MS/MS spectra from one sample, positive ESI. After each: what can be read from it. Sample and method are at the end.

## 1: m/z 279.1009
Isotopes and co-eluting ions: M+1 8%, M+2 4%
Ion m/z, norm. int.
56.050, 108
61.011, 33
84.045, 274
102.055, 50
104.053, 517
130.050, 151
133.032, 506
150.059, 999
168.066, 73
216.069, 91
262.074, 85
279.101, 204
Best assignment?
Putatively gamma-Glutamylmethionine (C10H18N2O5S, [M+H]+): CSCCC(N=C(O)CCC(N)C(=O)O)C(=O)O Isomers are not excluded. Elutes at 3.3 min. Collision energy 32.
Peaks: 279.101 = C10H19N2O5S+ precursor; 262.074 = C10H16NO5S+ (NH3 lost); 216.069 = C9H14NO3S+ (CH5NO2 lost); 168.066 = C8H10NO3+ (C2H9NO2S lost); 150.059 = C5H12NO2S+ (C5H7NO3 lost); 133.032 = C5H9O2S+ (piece *C(CCSC)C(=O)O); 130.050 = C5H8NO3+ (C5H11NO2S lost); 104.053 = C4H10NS+ (C6H9NO5 lost); 102.055 = C4H8NO2+ (piece *CCC(N)C(=O)O); 84.045 = C4H6NO+ (C6H13NO4S lost); 61.011 = C2H5S+; 56.050 = C3H6N+

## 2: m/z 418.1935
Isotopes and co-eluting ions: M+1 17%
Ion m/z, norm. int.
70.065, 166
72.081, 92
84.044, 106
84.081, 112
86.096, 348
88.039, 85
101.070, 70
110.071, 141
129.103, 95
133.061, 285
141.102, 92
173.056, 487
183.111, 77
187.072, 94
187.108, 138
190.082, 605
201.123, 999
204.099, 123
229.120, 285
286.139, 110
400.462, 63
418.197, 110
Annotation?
C16H28N5O8+; most likely C16H27N5O8 as [M+H]+. No structure assigned. Likely class: Polypeptides. Elutes at 3.3 min. Collision energy 32.
Peaks: 418.197 = C16H28N5O8+ precursor; 286.139 = C12H20N3O5+ (C4H8N2O3 lost); 204.099 = C7H14N3O4+; 201.123 = C9H17N2O3+; 190.082 = C6H12N3O4+; 187.108 = C8H15N2O3+; 187.072 = C7H11N2O4+; 173.056 = C6H9N2O4+; 141.102 = C7H13N2O+; 133.061 = C4H9N2O3+; 129.103 = C6H13N2O+; 110.071 = C5H8N3+; 88.039 = C3H6NO2+; 86.096 = C5H12N+; 84.081 = C5H10N+; 84.044 = C4H6NO+; 72.081 = C4H10N+; 70.065 = C4H8N+

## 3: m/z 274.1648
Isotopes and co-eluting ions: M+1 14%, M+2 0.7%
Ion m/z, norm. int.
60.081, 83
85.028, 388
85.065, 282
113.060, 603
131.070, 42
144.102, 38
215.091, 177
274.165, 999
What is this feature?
Lipid: CAR 6:1;O (C13H23NO5, [M+H]+). The places of the oxygens and of any double bond are not determined. Elutes at 3.3 min. Collision energy 32.
Peaks: 274.165 = C13H24NO5+ precursor; 215.091 = C10H15O5+ (C3H9N lost); 144.102 = C7H14NO2+ (C6H10O3 lost); 131.070 = C6H11O3+ (C7H13NO2 lost); 113.060 = C6H9O2+ (C7H15NO3 lost); 85.065 = C5H9O+ (C8H15NO4 lost); 85.028 = C4H5O2+ (C9H19NO3 lost); 60.081 = C3H10N+

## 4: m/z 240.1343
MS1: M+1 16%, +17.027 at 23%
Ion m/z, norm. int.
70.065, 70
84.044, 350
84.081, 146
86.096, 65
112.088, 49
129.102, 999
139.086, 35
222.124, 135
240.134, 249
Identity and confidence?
The ion is C11H18N3O3+. Elutes at 3.3 min. Collision energy 32.
Peaks: 240.134 = C11H18N3O3+ precursor; 222.124 = C11H16N3O2+ (H2O lost); 129.102 = C6H13N2O+ (C5H5NO2 lost); 112.088 = C5H10N3+ (C6H8O3 lost); 86.096 = C5H12N+ (C6H6N2O3 lost); 84.081 = C5H10N+ (C6H8N2O3 lost); 84.044 = C4H6NO+ (C7H12N2O2 lost); 70.065 = C4H8N+ (C7H10N2O3 lost)

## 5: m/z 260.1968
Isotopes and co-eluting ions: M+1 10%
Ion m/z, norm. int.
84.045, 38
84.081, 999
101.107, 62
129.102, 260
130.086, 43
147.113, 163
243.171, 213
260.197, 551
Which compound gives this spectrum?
Level 2: H-Lys-Leu-OH | C12H25N3O3 | [M+H]+ | CC(C)CC(NC(=O)C(N)CCCCN)C(=O)O Ambiguous: Lysyl-Isoleucine (CCC(C)C(NC(=O)C(N)CCCCN)C(=O)O) fits too. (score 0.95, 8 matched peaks). Elutes at 3.3 min. Collision energy 32.
Peaks: 260.197 = C12H26N3O3+ precursor; 243.171 = C12H23N2O3+ (NH3 lost); 147.113 = C6H15N2O2+ (C6H11NO lost); 130.086 = C6H12NO2+ (C6H14N2O lost); 129.102 = C6H13N2O+ (C6H13NO2 lost); 101.107 = C5H13N2+ (C7H13NO3 lost); 84.081 = C5H10N+ (C7H16N2O3 lost)

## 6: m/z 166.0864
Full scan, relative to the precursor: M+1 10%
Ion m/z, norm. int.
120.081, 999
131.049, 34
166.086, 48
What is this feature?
Level 2: Phenylalanine | C9H11NO2 | [M+H]+ | c1ccccc1CC(N)C(=O)O Stereochemistry is not determined. Elutes at 3.3 min. Collision energy 32.
Peaks: 166.086 = C9H12NO2+ precursor; 131.049 = C9H7O+ (H2O + NH3 lost); 120.081 = C8H10N+ (CH2O2 lost)

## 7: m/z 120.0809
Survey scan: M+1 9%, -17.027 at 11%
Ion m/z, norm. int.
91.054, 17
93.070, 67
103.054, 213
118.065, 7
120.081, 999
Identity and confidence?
The ion is C8H10N+. Possibly formed in the source. Elutes at 3.3 min. Collision energy 32.
Peaks: 120.081 = C8H10N+ precursor; 103.054 = C8H7+ (NH3 lost); 93.070 = C7H9+ (HCN lost); 91.054 = C7H7+ (CH3N lost)

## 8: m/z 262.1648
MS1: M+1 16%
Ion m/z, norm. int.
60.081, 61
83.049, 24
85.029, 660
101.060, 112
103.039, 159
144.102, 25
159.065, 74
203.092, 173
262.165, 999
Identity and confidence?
acylcarnitine; CAR 5:0;O; C12H23NO5; [M+H]+. Elutes at 3.4 min. Collision energy 32.
Peaks: 262.165 = C12H24NO5+ precursor; 203.092 = C9H15O5+ (C3H9N lost); 159.065 = C7H11O4+ (C5H13NO lost); 103.039 = C4H7O3+ (C8H17NO2 lost); 101.060 = C5H9O2+ (C7H15NO3 lost); 85.029 = C4H5O2+ (C8H19NO3 lost); 60.081 = C3H10N+

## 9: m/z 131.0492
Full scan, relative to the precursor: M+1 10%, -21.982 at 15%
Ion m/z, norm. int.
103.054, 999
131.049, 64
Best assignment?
The ion is C9H7O+. Elutes at 3.4 min. Collision energy 32.
Peaks: 131.049 = C9H7O+ precursor; 103.054 = C8H7+ (CO lost)

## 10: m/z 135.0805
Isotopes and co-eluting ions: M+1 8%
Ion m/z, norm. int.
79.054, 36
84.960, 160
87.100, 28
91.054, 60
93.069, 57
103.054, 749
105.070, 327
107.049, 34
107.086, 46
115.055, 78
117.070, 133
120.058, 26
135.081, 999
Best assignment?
The ion is C9H11O+. Elutes at 3.4 min. Collision energy 32.
Peaks: 135.081 = C9H11O+ precursor; 117.070 = C9H9+ (H2O lost); 107.086 = C8H11+ (CO lost); 107.049 = C7H7O+ (C2H4 lost); 105.070 = C8H9+ (CH2O lost); 103.054 = C8H7+ (CH4O lost); 93.069 = C7H9+ (C2H2O lost); 91.054 = C7H7+ (C2H4O lost); 79.054 = C6H7+ (C3H4O lost)

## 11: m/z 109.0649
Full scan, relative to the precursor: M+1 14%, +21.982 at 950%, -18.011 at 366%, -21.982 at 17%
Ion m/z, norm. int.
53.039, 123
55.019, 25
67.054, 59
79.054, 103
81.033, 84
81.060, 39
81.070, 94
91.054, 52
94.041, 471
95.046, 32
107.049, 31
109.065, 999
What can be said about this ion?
C7H9O+; most likely C7H8O as [M+H]+. No structure assigned. Elutes at 3.4 min. Collision energy 32.
Peaks: 109.065 = C7H9O+ precursor; 94.041 = C6H6O+•; 91.054 = C7H7+ (H2O lost); 81.070 = C6H9+ (CO lost); 81.033 = C5H5O+ (C2H4 lost); 79.054 = C6H7+ (CH2O lost); 67.054 = C5H7+ (C2H2O lost); 53.039 = C4H5+ (C3H4O lost)

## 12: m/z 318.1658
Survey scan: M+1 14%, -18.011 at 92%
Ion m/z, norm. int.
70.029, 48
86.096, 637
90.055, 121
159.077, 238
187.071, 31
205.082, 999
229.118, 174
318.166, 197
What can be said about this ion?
C13H24N3O6+; most likely C13H23N3O6 as [M+H]+. No structure assigned. Elutes at 3.4 min. Collision energy 32.
Ranked candidates for C13H23N3O6 [M+H]+: Leu-Asp-Ala, CC(C)CC(N)C(=O)NC(CC(=O)O)C(=O)NC(C)C(=O)O, p=0.07; Ile-Asp-Ala, CCC(C)C(N)C(=O)NC(CC(=O)O)C(=O)NC(C)C(=O)O, p=0.07; something else, p=0.86
Peaks: 318.166 = C13H24N3O6+ precursor; 229.118 = C10H17N2O4+ (C3H7NO2 lost); 205.082 = C7H13N2O5+ (C6H11NO lost); 159.077 = C6H11N2O3+ (C7H13NO3 lost); 90.055 = C3H8NO2+; 86.096 = C5H12N+; 70.029 = C3H4NO+

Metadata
Instrument: Thermo Q Exactive HF-X Orbitrap
Sample: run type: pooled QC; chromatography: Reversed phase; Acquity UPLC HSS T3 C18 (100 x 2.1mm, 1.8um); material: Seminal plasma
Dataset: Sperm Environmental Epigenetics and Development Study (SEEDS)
